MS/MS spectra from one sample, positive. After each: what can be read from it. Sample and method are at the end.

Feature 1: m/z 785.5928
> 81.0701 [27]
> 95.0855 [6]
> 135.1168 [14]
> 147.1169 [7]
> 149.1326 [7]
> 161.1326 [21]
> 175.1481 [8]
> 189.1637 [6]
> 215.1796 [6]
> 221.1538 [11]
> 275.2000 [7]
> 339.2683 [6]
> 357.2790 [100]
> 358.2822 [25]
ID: Composition C48H81O8+; not identified further. Class: Steroids and steroid derivatives. Estimated probability 1.00. RT = 268 s.
Peak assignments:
  m/z 81.0701 C6H9+
  m/z 95.0855 C7H11+
  m/z 135.1168 C10H15+
  m/z 147.1169 C11H15+
  m/z 149.1326 C11H17+
  m/z 161.1326 C12H17+
  m/z 175.1481 C13H19+
  m/z 189.1637 C14H21+
  m/z 215.1796 C16H23+
  m/z 221.1538 C14H21O2+
  m/z 275.2000 C18H27O2+
  m/z 339.2683 C24H35O+
  m/z 357.2790 C24H37O2+
Candidates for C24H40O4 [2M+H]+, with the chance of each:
  Hyodeoxycholic acid, CC(CCC(=O)O)C1CCC2C3CC(O)C4CC(O)CCC4(C)C3CCC12C: 0.30
  ChenoDeoxyCholic acid, CC(CCC(=O)O)C1CCC2C3C(O)CC4CC(O)CCC4(C)C3CCC12C: 0.12
  CC(CCC(=O)O)C1CCC2C3CCC4CC(O)CCC4(C)C3C(O)CC12C: 0.04
  something else: 0.54

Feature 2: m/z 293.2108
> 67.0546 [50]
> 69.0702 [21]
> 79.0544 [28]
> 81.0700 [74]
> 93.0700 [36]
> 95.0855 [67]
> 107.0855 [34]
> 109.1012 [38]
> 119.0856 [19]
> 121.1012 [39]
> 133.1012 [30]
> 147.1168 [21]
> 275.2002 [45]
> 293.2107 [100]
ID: Composition C18H29O3+; not identified further. Class: Fatty Acyls. Estimated probability 1.00. RT = 271 s.
Peak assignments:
  m/z 67.0546 C5H7+
  m/z 69.0702 C5H9+
  m/z 79.0544 C6H7+
  m/z 81.0700 C6H9+
  m/z 93.0700 C7H9+
  m/z 95.0855 C7H11+
  m/z 107.0855 C8H11+
  m/z 109.1012 C8H13+
  m/z 119.0856 C9H11+
  m/z 147.1168 C11H15+
  m/z 275.2002 C18H27O2+
  m/z 293.2107 C18H29O3+ (precursor)

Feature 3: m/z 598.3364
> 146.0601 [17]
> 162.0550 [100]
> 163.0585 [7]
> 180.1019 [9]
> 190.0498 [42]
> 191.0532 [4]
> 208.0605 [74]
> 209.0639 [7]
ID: Not annotated. RT = 272 s

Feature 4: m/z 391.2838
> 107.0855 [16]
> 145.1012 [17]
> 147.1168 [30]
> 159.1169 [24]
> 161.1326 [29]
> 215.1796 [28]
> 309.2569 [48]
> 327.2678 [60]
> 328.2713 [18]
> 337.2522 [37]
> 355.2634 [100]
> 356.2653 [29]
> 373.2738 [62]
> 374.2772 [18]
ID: Putatively 12-Ketolithocholic acid (C24H38O4, [M+H]+): CC(CCC(=O)O)C1CCC2C3CCC4CC(O)CCC4(C)C3CC(=O)C12C Regioisomers cannot be ruled out by MS2. RT = 272 s.
Peak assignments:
  m/z 107.0855 C8H11+
  m/z 145.1012 C11H13+
  m/z 147.1168 C11H15+
  m/z 159.1169 C12H15+
  m/z 161.1326 C12H17+
  m/z 215.1796 C16H23+
  m/z 309.2569 C23H33+
  m/z 327.2678 C23H35O+
  m/z 337.2522 C24H33O+
  m/z 355.2634 C24H35O2+
  m/z 373.2738 C24H37O3+

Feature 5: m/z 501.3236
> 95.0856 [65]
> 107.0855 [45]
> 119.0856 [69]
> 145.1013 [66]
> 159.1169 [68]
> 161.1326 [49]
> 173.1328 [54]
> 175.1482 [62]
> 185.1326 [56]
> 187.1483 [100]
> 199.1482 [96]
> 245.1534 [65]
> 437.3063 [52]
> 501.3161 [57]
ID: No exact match. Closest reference: ilexgeninA, CC1CCC2(C(=O)O)CCC3(C)C(=CCC4C5(C)CCC(O)C(C)(C(=O)O)C5CCC43C)C2C1(C)O ([M+H]+ 503.3367), shifted by -2.0157 (-H2). Ion C30H45O6+, neutral C30H44O6. Most simply two fewer hydrogens (one more ring or double bond), position undetermined. The scaffold is a hypothesis. RT = 273 s.
Peak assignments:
  m/z 95.0856 C7H11+
  m/z 107.0855 C8H11+
  m/z 119.0856 C9H11+
  m/z 145.1013 C11H13+
  m/z 159.1169 C12H15+
  m/z 161.1326 C12H17+
  m/z 173.1328 C13H17+
  m/z 175.1482 C13H19+
  m/z 185.1326 C14H17+
  m/z 187.1483 C14H19+
  m/z 199.1482 C15H19+
  m/z 245.1534 C16H21O2+
  m/z 437.3063 C29H41O3+
  m/z 501.3161 C30H45O6+ (precursor)

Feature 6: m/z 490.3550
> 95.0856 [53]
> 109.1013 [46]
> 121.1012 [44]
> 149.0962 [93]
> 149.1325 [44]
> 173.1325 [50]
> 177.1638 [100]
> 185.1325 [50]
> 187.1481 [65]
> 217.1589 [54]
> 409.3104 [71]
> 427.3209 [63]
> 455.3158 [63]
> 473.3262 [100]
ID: C29H48NO5+; most likely C29H44O5 as [M+NH4]+. No structure assigned. Estimated probability 0.96. RT = 273 s.
Peak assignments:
  m/z 95.0856 C7H11+
  m/z 109.1013 C8H13+
  m/z 149.0962 C10H13O+
  m/z 149.1325 C11H17+
  m/z 173.1325 C13H17+
  m/z 177.1638 C13H21+
  m/z 185.1325 C14H17+
  m/z 187.1481 C14H19+
  m/z 217.1589 C15H21O+
  m/z 409.3104 C28H41O2+
  m/z 427.3209 C28H43O3+
  m/z 455.3158 C29H43O4+
  m/z 473.3262 C29H45O5+

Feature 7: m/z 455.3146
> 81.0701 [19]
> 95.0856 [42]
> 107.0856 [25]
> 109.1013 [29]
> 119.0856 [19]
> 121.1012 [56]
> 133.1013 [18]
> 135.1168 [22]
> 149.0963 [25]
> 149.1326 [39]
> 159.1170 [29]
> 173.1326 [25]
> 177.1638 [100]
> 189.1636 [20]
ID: Composition C29H43O4+; not identified further. Estimated probability 1.00. RT = 276 s.
Peak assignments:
  m/z 81.0701 C6H9+
  m/z 95.0856 C7H11+
  m/z 107.0856 C8H11+
  m/z 109.1013 C8H13+
  m/z 119.0856 C9H11+
  m/z 135.1168 C10H15+
  m/z 149.0963 C10H13O+
  m/z 149.1326 C11H17+
  m/z 159.1170 C12H15+
  m/z 173.1326 C13H17+
  m/z 177.1638 C13H21+
  m/z 189.1636 C14H21+

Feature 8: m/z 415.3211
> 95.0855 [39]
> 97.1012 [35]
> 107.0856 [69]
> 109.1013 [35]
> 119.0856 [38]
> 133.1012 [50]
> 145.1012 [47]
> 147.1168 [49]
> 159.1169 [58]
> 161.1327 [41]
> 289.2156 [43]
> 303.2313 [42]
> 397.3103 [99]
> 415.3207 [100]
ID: Composition C27H43O3+; not identified further. Estimated probability 1.00. RT = 276 s.
Peak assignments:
  m/z 95.0855 C7H11+
  m/z 97.1012 C7H13+
  m/z 107.0856 C8H11+
  m/z 109.1013 C8H13+
  m/z 119.0856 C9H11+
  m/z 145.1012 C11H13+
  m/z 147.1168 C11H15+
  m/z 159.1169 C12H15+
  m/z 161.1327 C12H17+
  m/z 289.2156 C19H29O2+
  m/z 303.2313 C20H31O2+
  m/z 397.3103 C27H41O2+
  m/z 415.3207 C27H43O3+ (precursor)

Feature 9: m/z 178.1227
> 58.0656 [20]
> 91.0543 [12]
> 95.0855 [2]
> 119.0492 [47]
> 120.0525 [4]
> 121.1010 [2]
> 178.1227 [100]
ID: Composition C11H16NO+; not identified further. Estimated probability 1.00. RT = 277 s.
Peak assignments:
  m/z 58.0656 C3H8N+
  m/z 91.0543 C7H7+
  m/z 95.0855 C7H11+
  m/z 119.0492 C8H7O+
  m/z 178.1227 C11H16NO+ (precursor)
Candidates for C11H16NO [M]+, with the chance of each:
  (3-formylphenyl)methyl-trimethylazanium, C[N+](C)(C)Cc1cccc(C=O)c1: 0.34
  (2-formylphenyl)methyl-trimethylazanium, C[N+](C)(C)Cc1ccccc1C=O: 0.27
  trimethyl(phenacyl)azanium, C[N+](C)(C)CC(=O)c1ccccc1: 0.16
  (4-formylphenyl)methyl-trimethylazanium, C[N+](C)(C)Cc1ccc(C=O)cc1: 0.04
  something else: 0.19

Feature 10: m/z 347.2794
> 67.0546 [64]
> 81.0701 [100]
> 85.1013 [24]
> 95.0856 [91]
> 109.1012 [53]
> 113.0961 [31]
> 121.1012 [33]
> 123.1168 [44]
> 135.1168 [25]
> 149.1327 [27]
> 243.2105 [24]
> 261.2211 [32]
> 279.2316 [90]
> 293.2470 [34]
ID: C19H39O5+; most likely C19H38O5 as [M+H]+. No structure assigned. Class: Fatty Acyls. Estimated probability 0.98. RT = 278 s.
Peak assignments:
  m/z 67.0546 C5H7+
  m/z 81.0701 C6H9+
  m/z 85.1013 C6H13+
  m/z 95.0856 C7H11+
  m/z 109.1012 C8H13+
  m/z 113.0961 C7H13O+
  m/z 123.1168 C9H15+
  m/z 135.1168 C10H15+
  m/z 149.1327 C11H17+
  m/z 243.2105 C18H27+
  m/z 261.2211 C18H29O+
  m/z 279.2316 C18H31O2+
  m/z 293.2470 C19H33O2+
Candidates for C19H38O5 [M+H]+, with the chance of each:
  methyl (9S,12S,13S)-9,12,13-trihydroxyoctadecanoate, CCCCCC(O)C(O)CCC(O)CCCCCCCC(=O)OC: 0.30
  methyl 9,10,13-trihydroxyoctadecanoate, CCCCCC(O)CCC(O)C(O)CCCCCCCC(=O)OC: 0.05
  methyl 9,10,12-trihydroxyoctadecanoate, CCCCCCC(O)CC(O)C(O)CCCCCCCC(=O)OC: 0.03
  CCCCCC(O)C(O)CC(O)CCCCCCCCC(=O)OC (in silico): 0.03
  something else: 0.59

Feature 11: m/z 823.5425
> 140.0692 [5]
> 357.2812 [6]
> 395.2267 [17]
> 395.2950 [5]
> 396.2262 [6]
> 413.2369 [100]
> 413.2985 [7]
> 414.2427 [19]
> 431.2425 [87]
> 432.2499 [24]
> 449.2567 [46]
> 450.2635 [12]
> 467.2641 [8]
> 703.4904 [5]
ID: Unknown. RT = 281 s

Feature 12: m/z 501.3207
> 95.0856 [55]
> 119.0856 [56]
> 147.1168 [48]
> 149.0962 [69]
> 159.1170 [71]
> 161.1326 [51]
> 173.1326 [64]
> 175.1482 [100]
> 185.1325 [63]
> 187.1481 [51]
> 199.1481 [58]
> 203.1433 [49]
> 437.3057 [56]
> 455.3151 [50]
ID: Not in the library, but it fragments like ilexgeninA (CC1CCC2(C(=O)O)CCC3(C)C(=CCC4C5(C)CCC(O)C(C)(C(=O)O)C5CCC43C)C2C1(C)O) offset by -2.0157 = -H2. Likely C30H44O6, observed as [M+H]+. The formula is firmer than the structure. RT = 283 s.
Peak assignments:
  m/z 95.0856 C7H11+
  m/z 119.0856 C9H11+
  m/z 147.1168 C11H15+
  m/z 159.1170 C12H15+
  m/z 161.1326 C12H17+
  m/z 173.1326 C13H17+
  m/z 175.1482 C13H19+
  m/z 185.1325 C14H17+
  m/z 187.1481 C14H19+
  m/z 199.1481 C15H19+
  m/z 437.3057 C29H41O3+

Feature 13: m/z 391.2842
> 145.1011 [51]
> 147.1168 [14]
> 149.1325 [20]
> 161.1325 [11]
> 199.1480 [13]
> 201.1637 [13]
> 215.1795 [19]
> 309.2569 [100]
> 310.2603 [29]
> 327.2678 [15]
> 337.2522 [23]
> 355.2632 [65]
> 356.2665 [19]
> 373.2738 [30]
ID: [M+H]+ of 12-Ketolithocholic acid (C24H38O4); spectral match. CC12CCC(O)CC1CCC1C2CC(=O)C2(C)C(C(C)CCC(=O)O)CCC12. RT = 286 s.
Peak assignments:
  m/z 145.1011 C11H13+
  m/z 147.1168 C11H15+
  m/z 149.1325 C11H17+
  m/z 161.1325 C12H17+
  m/z 199.1480 C15H19+
  m/z 201.1637 C15H21+
  m/z 215.1795 C16H23+
  m/z 309.2569 C23H33+
  m/z 327.2678 C23H35O+
  m/z 337.2522 C24H33O+
  m/z 355.2632 C24H35O2+
  m/z 373.2738 C24H37O3+

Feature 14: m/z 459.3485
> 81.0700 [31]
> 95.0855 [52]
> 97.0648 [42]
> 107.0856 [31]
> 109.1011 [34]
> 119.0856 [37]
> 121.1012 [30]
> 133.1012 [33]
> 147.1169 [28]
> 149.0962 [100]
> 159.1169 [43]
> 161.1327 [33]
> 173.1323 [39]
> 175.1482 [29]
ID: Level 3: related to the [M+H]+ ion of a known compound, CC(C(O)C=CC(C)(C)O)C1CCC2(C)C3C(=O)C=C4C(CCC(O)C4(C)C)C3(C)CCC12C, with -CH2 (-14.0157 Da). Ion C29H47O4+, neutral C29H46O4. The link is tentative. RT = 286 s.
Peak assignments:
  m/z 81.0700 C6H9+
  m/z 95.0855 C7H11+
  m/z 97.0648 C6H9O+
  m/z 107.0856 C8H11+
  m/z 109.1011 C8H13+
  m/z 119.0856 C9H11+
  m/z 147.1169 C11H15+
  m/z 149.0962 C10H13O+
  m/z 159.1169 C12H15+
  m/z 161.1327 C12H17+
  m/z 173.1323 C13H17+
  m/z 175.1482 C13H19+

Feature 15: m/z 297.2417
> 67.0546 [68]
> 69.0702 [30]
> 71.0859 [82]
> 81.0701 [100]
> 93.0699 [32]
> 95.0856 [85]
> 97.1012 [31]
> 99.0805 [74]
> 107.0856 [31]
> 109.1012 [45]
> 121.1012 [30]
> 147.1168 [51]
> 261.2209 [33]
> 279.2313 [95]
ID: Composition C18H33O3+; not identified further. Estimated probability 1.00. RT = 290 s.
Peak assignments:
  m/z 67.0546 C5H7+
  m/z 69.0702 C5H9+
  m/z 71.0859 C5H11+
  m/z 81.0701 C6H9+
  m/z 93.0699 C7H9+
  m/z 95.0856 C7H11+
  m/z 97.1012 C7H13+
  m/z 99.0805 C6H11O+
  m/z 107.0856 C8H11+
  m/z 109.1012 C8H13+
  m/z 147.1168 C11H15+
  m/z 261.2209 C18H29O+
  m/z 279.2313 C18H31O2+

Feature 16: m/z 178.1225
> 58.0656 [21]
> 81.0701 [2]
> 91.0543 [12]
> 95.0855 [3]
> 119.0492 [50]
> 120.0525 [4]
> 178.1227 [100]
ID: Composition C11H16NO+; not identified further. Estimated probability 1.00. RT = 290 s.
Peak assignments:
  m/z 58.0656 C3H8N+
  m/z 81.0701 C6H9+
  m/z 91.0543 C7H7+
  m/z 95.0855 C7H11+
  m/z 119.0492 C8H7O+
  m/z 178.1227 C11H16NO+ (precursor)
Candidates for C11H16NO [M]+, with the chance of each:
  (3-formylphenyl)methyl-trimethylazanium, C[N+](C)(C)Cc1cccc(C=O)c1: 0.34
  (2-formylphenyl)methyl-trimethylazanium, C[N+](C)(C)Cc1ccccc1C=O: 0.27
  trimethyl(phenacyl)azanium, C[N+](C)(C)CC(=O)c1ccccc1: 0.16
  (4-formylphenyl)methyl-trimethylazanium, C[N+](C)(C)Cc1ccc(C=O)cc1: 0.04
  something else: 0.19

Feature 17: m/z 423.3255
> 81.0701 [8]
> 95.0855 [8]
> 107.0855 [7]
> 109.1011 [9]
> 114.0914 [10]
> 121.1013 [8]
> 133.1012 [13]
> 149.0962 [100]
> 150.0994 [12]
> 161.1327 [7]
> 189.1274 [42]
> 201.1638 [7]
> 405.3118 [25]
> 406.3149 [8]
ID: Composition C29H43O2+; not identified further. Estimated probability 0.99. RT = 291 s.
Peak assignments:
  m/z 81.0701 C6H9+
  m/z 95.0855 C7H11+
  m/z 107.0855 C8H11+
  m/z 109.1011 C8H13+
  m/z 149.0962 C10H13O+
  m/z 161.1327 C12H17+
  m/z 189.1274 C13H17O+
  m/z 201.1638 C15H21+

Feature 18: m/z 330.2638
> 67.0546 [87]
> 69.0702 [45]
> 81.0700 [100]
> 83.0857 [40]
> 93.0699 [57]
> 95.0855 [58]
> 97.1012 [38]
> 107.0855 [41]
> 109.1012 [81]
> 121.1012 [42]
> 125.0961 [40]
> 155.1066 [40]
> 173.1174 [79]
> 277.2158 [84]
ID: C18H36NO4+; most likely C18H32O4 as [M+NH4]+. No structure assigned. Estimated probability 0.99. RT = 292 s.
Peak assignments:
  m/z 67.0546 C5H7+
  m/z 69.0702 C5H9+
  m/z 81.0700 C6H9+
  m/z 83.0857 C6H11+
  m/z 93.0699 C7H9+
  m/z 95.0855 C7H11+
  m/z 97.1012 C7H13+
  m/z 107.0855 C8H11+
  m/z 109.1012 C8H13+
  m/z 125.0961 C8H13O+
  m/z 155.1066 C9H15O2+
  m/z 173.1174 C9H17O3+
  m/z 277.2158 C18H29O2+

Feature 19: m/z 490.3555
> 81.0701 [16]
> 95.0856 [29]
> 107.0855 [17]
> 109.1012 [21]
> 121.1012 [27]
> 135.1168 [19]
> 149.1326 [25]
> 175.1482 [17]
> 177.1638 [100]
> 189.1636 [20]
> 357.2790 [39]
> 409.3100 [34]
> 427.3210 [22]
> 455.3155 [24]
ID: C29H48NO5+; most likely C29H44O5 as [M+NH4]+. No structure assigned. Estimated probability 0.99. RT = 296 s.
Peak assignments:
  m/z 81.0701 C6H9+
  m/z 95.0856 C7H11+
  m/z 107.0855 C8H11+
  m/z 109.1012 C8H13+
  m/z 135.1168 C10H15+
  m/z 149.1326 C11H17+
  m/z 175.1482 C13H19+
  m/z 177.1638 C13H21+
  m/z 189.1636 C14H21+
  m/z 357.2790 C24H37O2+
  m/z 409.3100 C28H41O2+
  m/z 427.3210 C28H43O3+
  m/z 455.3155 C29H43O4+

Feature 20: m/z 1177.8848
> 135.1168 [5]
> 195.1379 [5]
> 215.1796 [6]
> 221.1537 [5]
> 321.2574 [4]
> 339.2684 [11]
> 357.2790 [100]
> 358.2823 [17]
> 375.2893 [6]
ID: Unknown. RT = 297 s

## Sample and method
Organism: Mus musculus
Acquired on: Q Exactive
Preparation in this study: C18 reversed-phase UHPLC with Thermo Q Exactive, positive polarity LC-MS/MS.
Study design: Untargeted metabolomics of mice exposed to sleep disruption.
Strain: C57BL/6N
Method: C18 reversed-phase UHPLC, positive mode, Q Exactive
Treatment: sleep disruption (group not specified)
Data set: ONR MouseStudy
